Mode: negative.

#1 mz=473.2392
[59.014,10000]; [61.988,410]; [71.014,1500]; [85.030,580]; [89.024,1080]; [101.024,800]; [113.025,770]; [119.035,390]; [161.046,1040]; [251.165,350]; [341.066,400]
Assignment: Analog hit: Geranyl 6-O-alpha-L-arabinofuranosyl-beta-D-glucopyranoside | CC(C)=CCCC(C)=CCOC1OC(COC2OC(CO)C(O)C2O)C(O)C(O)C1O | [M-H]- | delta +26.0157 | +C2H2. So [M-H]- of C23H38O10. Probably C2H2 more (two carbons and a double bond); the site is not known. The scaffold is a hypothesis. Collision energy 27.5.
Peak formulas, by exact mass: 59.014: C2H3O2-; 71.014: C3H3O2-; 85.030: C4H5O2-; 89.024: C3H5O3-; 101.024: C4H5O3-; 113.025: C5H5O3-

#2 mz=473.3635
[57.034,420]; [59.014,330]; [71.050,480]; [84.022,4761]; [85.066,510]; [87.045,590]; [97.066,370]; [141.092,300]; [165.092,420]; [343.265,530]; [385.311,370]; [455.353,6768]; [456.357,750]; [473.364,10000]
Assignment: Ion C30H49O4-, likely [M-H]- of C30H50O4; structure open. Collision energy 27.5.
Peak formulas, by exact mass: 57.034: C3H5O-; 59.014: C2H3O2-; 71.050: C4H7O-; 85.066: C5H9O-; 87.045: C4H7O2-; 97.066: C6H9O-; 141.092: C8H13O2-; 165.092: C10H13O2-; 343.265: C23H35O2-; 385.311: C26H41O2- loss of C4H8O2; 455.353: C30H47O3- loss of H2O; 473.364: C30H49O4- precursor

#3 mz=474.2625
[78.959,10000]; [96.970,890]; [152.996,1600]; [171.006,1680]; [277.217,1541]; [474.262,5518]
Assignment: [M-H]- of LPE 18:3, C23H42NO7P (rule-based lipid annotation). The chain is known only by its carbons and double bonds. Collision energy 27.5.
Peak formulas, by exact mass: 78.959: O3P-; 96.970: H2O4P-; 152.996: C3H6O5P-; 171.006: C3H8O6P-; 277.217: C18H29O2-; 474.262: C23H41NO7P- precursor

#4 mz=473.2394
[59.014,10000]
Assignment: Ion formula probably C23H37O10-. Collision energy 27.5.
Peak formulas, by exact mass: 59.014: C2H3O2-

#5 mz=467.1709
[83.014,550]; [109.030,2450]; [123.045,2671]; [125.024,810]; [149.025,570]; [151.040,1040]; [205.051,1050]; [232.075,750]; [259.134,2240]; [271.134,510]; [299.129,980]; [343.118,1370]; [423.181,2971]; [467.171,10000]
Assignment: Ion C26H27O8-, likely [M-H]- of C26H28O8; structure open. Collision energy 27.5.
Peak formulas, by exact mass: 83.014: C4H3O2-; 109.030: C6H5O2-; 123.045: C7H7O2-; 125.024: C6H5O3-; 149.025: C8H5O3-; 151.040: C8H7O3-; 205.051: C11H9O4-; 232.075: C13H12O4-•; 259.134: C16H19O3-; 271.134: C17H19O3-; 299.129: C18H19O4-; 423.181: C25H27O6- loss of CO2; 467.171: C26H27O8- precursor

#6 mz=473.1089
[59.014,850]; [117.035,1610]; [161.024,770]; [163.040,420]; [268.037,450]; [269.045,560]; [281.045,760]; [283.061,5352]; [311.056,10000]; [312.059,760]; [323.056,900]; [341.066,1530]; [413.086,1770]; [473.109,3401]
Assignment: Ion formula C23H21O11-; adduct and structure open. Likely class: Flavonoids. Collision energy 27.5.
Peak formulas, by exact mass: 59.014: C2H3O2-; 117.035: C8H5O-; 161.024: C9H5O3-; 163.040: C9H7O3-; 269.045: C15H9O5-; 281.045: C16H9O5-; 283.061: C16H11O5-; 311.056: C17H11O6-; 323.056: C18H11O6-; 341.066: C18H13O7-; 473.109: C23H21O11- precursor

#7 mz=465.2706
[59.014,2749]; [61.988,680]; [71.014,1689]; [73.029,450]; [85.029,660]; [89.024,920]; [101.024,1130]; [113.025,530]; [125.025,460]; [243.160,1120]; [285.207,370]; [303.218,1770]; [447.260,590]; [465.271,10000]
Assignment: Ion formula C22H41O10-; adduct and structure open. Collision energy 27.5.
Peak formulas, by exact mass: 59.014: C2H3O2-; 71.014: C3H3O2-; 73.029: C3H5O2-; 85.029: C4H5O2-; 89.024: C3H5O3-; 101.024: C4H5O3-; 113.025: C5H5O3-; 125.025: C6H5O3-; 243.160: C13H23O4-; 285.207: C16H29O4-; 303.218: C16H31O5-; 447.260: C22H39O9- loss of H2O; 465.271: C22H41O10- precursor

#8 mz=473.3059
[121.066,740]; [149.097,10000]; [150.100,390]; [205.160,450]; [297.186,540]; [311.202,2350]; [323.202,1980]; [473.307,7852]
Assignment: Ion C32H41O3-, likely [M-H]- of C32H42O3; structure open. Likely class: Benzene and substituted derivatives. Collision energy 27.5.
Candidates for C32H42O3 [M-H]-, with the chance of each: CC(C)(C)c1ccc(O)c(Cc2cc(C(C)(C)C)cc(Cc3cc(C(C)(C)C)ccc3O)c2O)c1, p=0.39; CC(C)(C)c1ccc(Cc2cc(C(C)(C)C)cc(Cc3ccc(C(C)(C)C)cc3O)c2O)c(O)c1, p=0.04; other, p=0.57
Peak formulas, by exact mass: 121.066: C8H9O-; 149.097: C10H13O-; 205.160: C14H21O-; 297.186: C20H25O2-; 311.202: C21H27O2-; 323.202: C22H27O2-; 473.307: C32H41O3- precursor

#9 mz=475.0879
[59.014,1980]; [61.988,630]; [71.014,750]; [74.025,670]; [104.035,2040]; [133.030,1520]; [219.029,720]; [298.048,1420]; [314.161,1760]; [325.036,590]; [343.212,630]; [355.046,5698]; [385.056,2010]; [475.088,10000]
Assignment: Ion formula C22H19O12-; adduct and structure open. Collision energy 27.5.
Peak formulas, by exact mass: 59.014: C2H3O2-; 71.014: C3H3O2-; 133.030: C8H5O2-; 219.029: C11H7O5-; 298.048: C16H10O6-•; 325.036: C17H9O7-; 355.046: C18H11O8-; 385.056: C19H13O9- loss of C3H6O3; 475.088: C22H19O12- precursor

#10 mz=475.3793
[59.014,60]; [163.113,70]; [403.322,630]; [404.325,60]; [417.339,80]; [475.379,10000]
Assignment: Ion formula C30H51O4-; adduct and structure open. Likely class: Prenol lipids. Collision energy 27.5.
Peak formulas, by exact mass: 59.014: C2H3O2-; 163.113: C11H15O-; 403.322: C26H43O3- loss of C4H8O; 417.339: C27H45O3- loss of C3H6O; 475.379: C30H51O4- precursor

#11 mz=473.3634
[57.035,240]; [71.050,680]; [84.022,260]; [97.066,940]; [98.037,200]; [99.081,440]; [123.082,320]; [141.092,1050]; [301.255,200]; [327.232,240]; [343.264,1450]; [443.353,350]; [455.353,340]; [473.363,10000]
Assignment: Ion C30H49O4-, likely [M-H]- of C30H50O4; structure open. Collision energy 27.5.
Peak formulas, by exact mass: 57.035: C3H5O-; 71.050: C4H7O-; 97.066: C6H9O-; 99.081: C6H11O-; 123.082: C8H11O-; 141.092: C8H13O2-; 301.255: C21H33O-; 343.264: C23H35O2-; 443.353: C29H47O3- loss of CH2O; 455.353: C30H47O3- loss of H2O; 473.363: C30H49O4- precursor

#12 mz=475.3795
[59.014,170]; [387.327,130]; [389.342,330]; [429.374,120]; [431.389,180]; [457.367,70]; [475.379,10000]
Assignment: Ion formula C30H51O4-; adduct and structure open. Collision energy 27.5.
Peak formulas, by exact mass: 59.014: C2H3O2-; 387.327: C26H43O2- loss of C4H8O2; 389.342: C26H45O2- loss of C4H6O2; 429.374: C29H49O2- loss of CH2O2; 431.389: C29H51O2- loss of CO2; 475.379: C30H51O4- precursor

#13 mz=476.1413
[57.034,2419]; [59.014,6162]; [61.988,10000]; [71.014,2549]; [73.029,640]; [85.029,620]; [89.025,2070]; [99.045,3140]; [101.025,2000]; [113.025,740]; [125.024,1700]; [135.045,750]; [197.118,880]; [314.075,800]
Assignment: Ion formula probably C19H26NO13-. Collision energy 27.5.
Peak formulas, by exact mass: 57.034: C3H5O-; 59.014: C2H3O2-; 71.014: C3H3O2-; 73.029: C3H5O2-; 85.029: C4H5O2-; 89.025: C3H5O3-; 99.045: C5H7O2-; 101.025: C4H5O3-; 113.025: C5H5O3-; 125.024: C6H5O3-; 135.045: C8H7O2-; 197.118: C11H17O3-

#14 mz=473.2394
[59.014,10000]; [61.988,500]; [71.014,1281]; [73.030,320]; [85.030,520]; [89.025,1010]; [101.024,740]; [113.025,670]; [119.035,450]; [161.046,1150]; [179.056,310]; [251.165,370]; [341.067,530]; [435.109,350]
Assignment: Ion C23H37O10-, likely [M-H]- of C23H38O10; structure open. Likely class: Prenol lipids. Collision energy 27.5.
Peak formulas, by exact mass: 59.014: C2H3O2-; 71.014: C3H3O2-; 85.030: C4H5O2-; 89.025: C3H5O3-; 101.024: C4H5O3-; 113.025: C5H5O3-; 119.035: C4H7O4-; 161.046: C6H9O5-

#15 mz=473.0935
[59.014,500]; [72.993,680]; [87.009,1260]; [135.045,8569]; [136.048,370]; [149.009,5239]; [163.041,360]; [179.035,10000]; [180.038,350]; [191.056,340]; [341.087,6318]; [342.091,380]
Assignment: Ion C19H21O14-, likely [M-H]- of C19H22O14; structure open. Collision energy 27.5.
Peak formulas, by exact mass: 59.014: C2H3O2-; 72.993: C2HO3-; 87.009: C3H3O3-; 135.045: C8H7O2-; 149.009: C4H5O6-; 179.035: C9H7O4-; 341.087: C15H17O9-

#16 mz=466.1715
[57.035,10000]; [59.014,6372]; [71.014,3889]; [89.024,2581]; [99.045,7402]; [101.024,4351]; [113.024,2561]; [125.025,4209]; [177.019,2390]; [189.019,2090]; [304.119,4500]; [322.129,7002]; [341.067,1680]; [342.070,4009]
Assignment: Ion formula C22H28NO10-; adduct and structure open. Likely class: Saccharolipids. Collision energy 27.5.
Peak formulas, by exact mass: 57.035: C3H5O-; 59.014: C2H3O2-; 71.014: C3H3O2-; 89.024: C3H5O3-; 99.045: C5H7O2-; 101.024: C4H5O3-; 113.024: C5H5O3-; 125.025: C6H5O3-; 177.019: C9H5O4-; 304.119: C16H18NO5-; 322.129: C16H20NO6-

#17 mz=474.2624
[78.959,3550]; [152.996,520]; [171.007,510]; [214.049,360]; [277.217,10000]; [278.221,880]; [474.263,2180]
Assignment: LPE 18:3, C23H42NO7P, [M-H]-; lysophosphatidylethanolamine by its class-specific fragments. Collision energy 27.5.
Peak formulas, by exact mass: 78.959: O3P-; 152.996: C3H6O5P-; 171.007: C3H8O6P-; 277.217: C18H29O2-; 474.263: C23H41NO7P- precursor

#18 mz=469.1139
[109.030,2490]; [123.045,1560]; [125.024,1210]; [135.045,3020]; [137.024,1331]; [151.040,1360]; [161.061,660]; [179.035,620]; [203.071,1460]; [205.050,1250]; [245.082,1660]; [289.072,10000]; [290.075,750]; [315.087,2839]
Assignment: Ion C24H21O10-, likely [M-H]- of C24H22O10; structure open. Collision energy 27.5.
Peak formulas, by exact mass: 109.030: C6H5O2-; 123.045: C7H7O2-; 125.024: C6H5O3-; 135.045: C8H7O2-; 137.024: C7H5O3-; 151.040: C8H7O3-; 161.061: C10H9O2-; 179.035: C9H7O4-; 203.071: C12H11O3-; 205.050: C11H9O4-; 245.082: C14H13O4-; 289.072: C15H13O6-; 315.087: C17H15O6-

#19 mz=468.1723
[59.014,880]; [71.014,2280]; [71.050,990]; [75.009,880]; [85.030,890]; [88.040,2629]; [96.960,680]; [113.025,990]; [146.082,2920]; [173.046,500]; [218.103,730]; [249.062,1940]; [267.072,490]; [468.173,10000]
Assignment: Ion formula C18H30NO13-; adduct and structure open. Likely class: Organooxygen compounds. Collision energy 27.5.
Peak formulas, by exact mass: 59.014: C2H3O2-; 71.014: C3H3O2-; 71.050: C4H7O-; 75.009: C2H3O3-; 85.030: C4H5O2-; 88.040: C3H6NO2-; 113.025: C5H5O3-; 146.082: C6H12NO3-; 173.046: C7H9O5-; 218.103: C9H16NO5-; 249.062: C9H13O8-; 267.072: C9H15O9-; 468.173: C18H30NO13- precursor

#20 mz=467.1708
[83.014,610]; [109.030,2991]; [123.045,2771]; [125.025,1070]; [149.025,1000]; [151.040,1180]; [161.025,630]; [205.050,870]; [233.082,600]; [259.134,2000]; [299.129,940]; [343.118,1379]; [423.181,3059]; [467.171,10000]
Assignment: Ion C26H27O8-, likely [M-H]- of C26H28O8; structure open. Collision energy 27.5.
Peak formulas, by exact mass: 83.014: C4H3O2-; 109.030: C6H5O2-; 123.045: C7H7O2-; 125.025: C6H5O3-; 149.025: C8H5O3-; 151.040: C8H7O3-; 161.025: C9H5O3-; 205.050: C11H9O4-; 233.082: C13H13O4-; 259.134: C16H19O3-; 299.129: C18H19O4-; 343.118: C19H19O6-; 423.181: C25H27O6- loss of CO2; 467.171: C26H27O8- precursor

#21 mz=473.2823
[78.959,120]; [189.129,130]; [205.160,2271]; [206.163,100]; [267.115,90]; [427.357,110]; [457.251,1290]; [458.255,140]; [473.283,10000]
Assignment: Ion C28H42O4P-, likely [M-H]- of C28H43O4P; structure open. Collision energy 27.5.
Candidates for C28H43O4P [M-H]-, with the chance of each: bis(2,4-ditert-butylphenyl) hydrogen phosphate, CC(C)(C)c1ccc(OP(=O)(O)Oc2ccc(C(C)(C)C)cc2C(C)(C)C)c(C(C)(C)C)c1, p=0.44; bis(3,5-ditert-butyl-4-hydroxyphenyl)phosphinic acid, CC(C)(C)c1cc(P(=O)(O)c2cc(C(C)(C)C)c(O)c(C(C)(C)C)c2)cc(C(C)(C)C)c1O, p=0.11; bis(3,5-ditert-butylphenyl) hydrogen phosphate, CC(C)(C)c1cc(OP(=O)(O)Oc2cc(C(C)(C)C)cc(C(C)(C)C)c2)cc(C(C)(C)C)c1, p=0.04; other, p=0.41
Peak formulas, by exact mass: 78.959: O3P-; 189.129: C13H17O-; 205.160: C14H21O-; 457.251: C27H38O4P- loss of CH4; 473.283: C28H42O4P- precursor

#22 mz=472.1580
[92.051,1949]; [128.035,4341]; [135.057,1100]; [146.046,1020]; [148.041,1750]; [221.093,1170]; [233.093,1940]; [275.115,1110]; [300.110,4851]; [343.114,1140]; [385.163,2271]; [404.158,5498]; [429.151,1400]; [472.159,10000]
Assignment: Ion C20H22N7O7-, likely [M-H]- of C20H23N7O7; structure open. Likely class: Carboxylic acids and derivatives. Collision energy 27.5.
Candidates for C20H23N7O7 [M-H]-, with the chance of each: N=c1nc(O)c2c([nH]1)N=CC(CNc1ccc(C(=O)NC(CCC(=O)O)C(=O)O)cc1)N2CO, p=0.14; CN1C(=O)c2nc(N)nc(=O)n2CC1CNc1ccc(C(=O)NC(CCC(=O)O)C(=O)O)cc1, p=0.07; Nc1nc(O)c2c(n1)NC(CNc1ccc(C(=O)NC(CCC(=O)O)C(=O)O)cc1)CN2C=O, p=0.04; other, p=0.75
Peak formulas, by exact mass: 92.051: C6H6N-; 128.035: C5H6NO3-; 135.057: C7H7N2O-; 146.046: C5H8NO4-; 148.041: C8H6NO2-; 221.093: C11H13N2O3-; 233.093: C12H13N2O3-; 343.114: C12H17N5O7-•; 385.163: C18H21N6O4- loss of C2HNO3; 404.158: C18H22N5O6- loss of C2N2O; 472.159: C20H22N7O7- precursor

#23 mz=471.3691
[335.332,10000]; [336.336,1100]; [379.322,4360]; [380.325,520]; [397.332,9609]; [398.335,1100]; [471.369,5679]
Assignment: Ion formula C27H51O6-; adduct and structure open. Collision energy 27.5.
Peak formulas, by exact mass: 335.332: C23H43O-; 379.322: C24H43O3- loss of C3H8O3; 397.332: C24H45O4- loss of C3H6O2; 471.369: C27H51O6- precursor

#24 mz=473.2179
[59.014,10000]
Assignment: Ion formula C26H33O8-; adduct and structure open. Collision energy 27.5.
Candidates for C24H30O6 [M+CH3COO]-, with the chance of each: CC(=O)OCC(=O)C1(O)C(C)CC2C3CCC4=CC(=O)C=CC4(C)C3C(=O)CC21C, p=0.14; other, p=0.86
Peak formulas, by exact mass: 59.014: C2H3O2-

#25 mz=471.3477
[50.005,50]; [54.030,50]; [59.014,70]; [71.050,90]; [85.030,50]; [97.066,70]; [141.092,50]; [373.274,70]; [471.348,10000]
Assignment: Ion formula C30H47O4-; adduct and structure open. Likely class: Prenol lipids. Collision energy 27.5.
Peak formulas, by exact mass: 59.014: C2H3O2-; 71.050: C4H7O-; 85.030: C4H5O2-; 97.066: C6H9O-; 141.092: C8H13O2-; 471.348: C30H47O4- precursor

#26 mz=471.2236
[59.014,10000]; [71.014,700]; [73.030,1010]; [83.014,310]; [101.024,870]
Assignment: Formula only (level 4): C23H36O10, [M-H]-. Collision energy 27.5.
Peak formulas, by exact mass: 59.014: C2H3O2-; 71.014: C3H3O2-; 73.030: C3H5O2-; 101.024: C4H5O3-

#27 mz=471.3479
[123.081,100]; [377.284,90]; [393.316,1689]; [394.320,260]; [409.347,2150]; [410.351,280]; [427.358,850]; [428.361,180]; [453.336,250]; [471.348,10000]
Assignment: Ion C30H47O4-, likely [M-H]- of C30H48O4; structure open. Likely class: Prenol lipids. Collision energy 27.5.
Peak formulas, by exact mass: 123.081: C8H11O-; 393.316: C28H41O- loss of C2H6O3; 409.347: C29H45O- loss of CH2O3; 427.358: C29H47O2- loss of CO2; 471.348: C30H47O4- precursor

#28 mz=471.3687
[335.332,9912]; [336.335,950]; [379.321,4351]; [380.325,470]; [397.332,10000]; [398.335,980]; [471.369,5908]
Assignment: Ion formula C27H51O6-; adduct and structure open. Collision energy 27.5.
Peak formulas, by exact mass: 335.332: C23H43O-; 379.321: C24H43O3- loss of C3H8O3; 397.332: C24H45O4- loss of C3H6O2; 471.369: C27H51O6- precursor

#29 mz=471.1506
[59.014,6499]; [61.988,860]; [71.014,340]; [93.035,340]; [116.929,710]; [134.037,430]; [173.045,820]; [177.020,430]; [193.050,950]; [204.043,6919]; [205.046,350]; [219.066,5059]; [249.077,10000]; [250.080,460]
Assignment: Ion formula C21H27O12-; adduct and structure open. Collision energy 27.5.
Peak formulas, by exact mass: 59.014: C2H3O2-; 173.045: C7H9O5-; 177.020: C9H5O4-; 193.050: C10H9O4-; 204.043: C11H8O4-•; 219.066: C12H11O4-; 249.077: C13H13O5-

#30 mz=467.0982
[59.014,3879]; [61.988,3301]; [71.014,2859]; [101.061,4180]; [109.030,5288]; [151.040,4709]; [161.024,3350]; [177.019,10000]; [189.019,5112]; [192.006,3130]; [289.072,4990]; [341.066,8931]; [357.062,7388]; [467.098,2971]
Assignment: Ion formula C24H19O10-; adduct and structure open. Likely class: Flavonoids. Collision energy 27.5.
Peak formulas, by exact mass: 59.014: C2H3O2-; 71.014: C3H3O2-; 101.061: C5H9O2-; 109.030: C6H5O2-; 151.040: C8H7O3-; 161.024: C9H5O3-; 177.019: C9H5O4-; 289.072: C15H13O6-; 341.066: C18H13O7-; 357.062: C18H13O8-; 467.098: C24H19O10- precursor

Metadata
Source given for the study: Tamarindus indica
Instrument: Q Exactive
Dataset: Reference metabolome of Tamarindus indica, several tissues, redundant spectra removed
